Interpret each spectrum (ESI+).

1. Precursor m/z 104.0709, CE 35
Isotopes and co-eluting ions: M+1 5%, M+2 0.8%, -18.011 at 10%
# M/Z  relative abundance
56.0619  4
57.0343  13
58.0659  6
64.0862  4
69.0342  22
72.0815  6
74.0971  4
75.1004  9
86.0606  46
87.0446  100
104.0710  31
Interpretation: Likely formula C4H9NO2 ([M+H]+, ion C4H10NO2+). Estimated probability 0.94. It comes off at 11.2 min.
Assigned peaks: 57.0343 C3H5O+ | 58.0659 C3H8N+ | 69.0342 C4H5O+ | 86.0606 C4H8NO+ | 87.0446 C4H7O2+ | 104.0710 precursor
Possible structures for C4H9NO2 [M+H]+ (probability): gamma-Aminobutyric acid, NCCCC(=O)O, p=40% | none of these, p=60%

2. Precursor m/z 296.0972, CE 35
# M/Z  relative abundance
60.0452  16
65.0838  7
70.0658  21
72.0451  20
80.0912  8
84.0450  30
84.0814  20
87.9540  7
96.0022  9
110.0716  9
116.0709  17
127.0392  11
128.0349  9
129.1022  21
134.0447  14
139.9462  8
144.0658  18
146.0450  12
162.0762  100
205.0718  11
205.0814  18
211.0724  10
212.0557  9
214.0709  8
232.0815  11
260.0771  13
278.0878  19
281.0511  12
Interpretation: Likely formula C10H17NO9 ([M+H]+, ion C10H18NO9+). Estimated probability 0.74. It comes off at 11.2 min.
Assigned peaks: 60.0452 C2H6NO+ | 70.0658 C4H8N+ | 72.0451 C3H6NO+ | 84.0450 C4H6NO+ | 84.0814 C5H10N+ | 116.0709 C5H10NO2+ | 127.0392 C6H7O3+ | 128.0349 C5H6NO3+ | 134.0447 C4H8NO4+ | 144.0658 C6H10NO3+ | 146.0450 C5H8NO4+ | 162.0762 C6H12NO4+ | 205.0718 C8H13O6+ | 212.0557 C9H10NO5+ | 214.0709 C9H12NO5+ | 232.0815 C9H14NO6+ | 260.0771 C10H14NO7+ | 278.0878 C10H16NO8+
Possible structures for C10H17NO9 [M+H]+ (probability): malyl alpha-glucosaminide, NC1C(OC(CC(=O)O)C(=O)O)OC(CO)C(O)C1O, p=38% | NC1C(OC(=O)C(O)CC(=O)O)OC(CO)C(O)C1O, p=12% | NC(C=O)C(O)C(O)C(O)COC(=O)CC(O)C(=O)O, p=8% | NC(C=O)C(O)C(O)C(O)COC(=O)C(O)CC(=O)O, p=7% | none of these, p=35%

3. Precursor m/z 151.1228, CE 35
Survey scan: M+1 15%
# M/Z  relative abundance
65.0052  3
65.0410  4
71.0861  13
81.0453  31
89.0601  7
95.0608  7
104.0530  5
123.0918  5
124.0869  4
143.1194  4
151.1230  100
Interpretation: Composition C9H15N2+; not identified further. Estimated probability 1.00. It comes off at 11.2 min.
Assigned peaks: 71.0861 C5H11+ | 81.0453 C4H5N2+ | 95.0608 C5H7N2+ | 123.0918 C7H11N2+ | 151.1230 precursor

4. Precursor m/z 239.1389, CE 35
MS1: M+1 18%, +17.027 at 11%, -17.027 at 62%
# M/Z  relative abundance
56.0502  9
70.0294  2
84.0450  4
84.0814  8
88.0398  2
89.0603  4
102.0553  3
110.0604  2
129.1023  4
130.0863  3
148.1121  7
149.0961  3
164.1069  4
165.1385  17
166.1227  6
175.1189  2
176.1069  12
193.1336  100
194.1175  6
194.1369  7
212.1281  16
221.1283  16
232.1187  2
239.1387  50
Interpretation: Composition C12H19N2O3+; not identified further. Likely class: Carboxylic acids and derivatives. Estimated probability 0.98. It comes off at 11.2 min.
Assigned peaks: 56.0502 C3H6N+ | 84.0450 C4H6NO+ | 84.0814 C5H10N+ | 148.1121 C10H14N+ | 164.1069 C10H14NO+ | 165.1385 C10H17N2+ | 166.1227 C10H16NO+ | 176.1069 C11H14NO+ | 193.1336 C11H17N2O+ | 194.1175 C11H16NO2+ | 212.1281 C11H18NO3+ | 221.1283 C12H17N2O2+ | 239.1387 precursor
Possible structures for C12H18N2O3 [M+H]+ (probability): O=C(O)C1C2CNCC(C2)C2CCCC(=O)N21, p=4% | 2-amino-6-(2-formyl-5-methylpyrrol-1-yl)hexanoic acid, Cc1ccc(C=O)n1CCCCC(N)C(=O)O (in silico), p=4% | O=C(O)C1CC2(CN1)CC1(CCCC1)NC2=O, p=3% | none of these, p=89%

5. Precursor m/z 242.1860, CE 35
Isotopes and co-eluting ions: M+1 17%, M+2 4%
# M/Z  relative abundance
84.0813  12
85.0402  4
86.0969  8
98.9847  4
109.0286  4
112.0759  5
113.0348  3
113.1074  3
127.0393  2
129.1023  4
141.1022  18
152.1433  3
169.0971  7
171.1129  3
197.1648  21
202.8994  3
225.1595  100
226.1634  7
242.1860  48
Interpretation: Likely formula C12H23N3O2 ([M+H]+, ion C12H24N3O2+). Estimated probability 0.74. It comes off at 11.2 min.
Assigned peaks: 84.0813 C5H10N+ | 86.0969 C5H12N+ | 112.0759 C6H10NO+ | 129.1023 C6H13N2O+ | 141.1022 C7H13N2O+ | 169.0971 C8H13N2O2+ | 197.1648 C11H21N2O+ | 225.1595 C12H21N2O2+ | 242.1860 precursor
Possible structures for C12H23N3O2 [M+H]+ (probability): 3-(4-aminobutyl)-6-(2-methylpropyl)piperazine-2,5-dione, CC(C)CC1NC(=O)C(CCCCN)NC1=O, p=40% | 3-(4-aminobutyl)-6-[(2S)-butan-2-yl]piperazine-2,5-dione, CCC(C)C1NC(=O)C(CCCCN)NC1=O (in silico), p=10% | none of these, p=50%

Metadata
Source: Bacteroides thetaiotaomicron
MS platform: Thermo Q-Exactive HF
Preparation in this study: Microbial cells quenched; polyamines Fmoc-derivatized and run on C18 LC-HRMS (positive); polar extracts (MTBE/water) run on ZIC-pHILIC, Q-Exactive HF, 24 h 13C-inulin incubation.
Method: HILIC-HRMS
Material: microbial cells
Strain: ATCC 29148
Treatment: 13C-labelled inulin tracer
Time: 24 h
Title: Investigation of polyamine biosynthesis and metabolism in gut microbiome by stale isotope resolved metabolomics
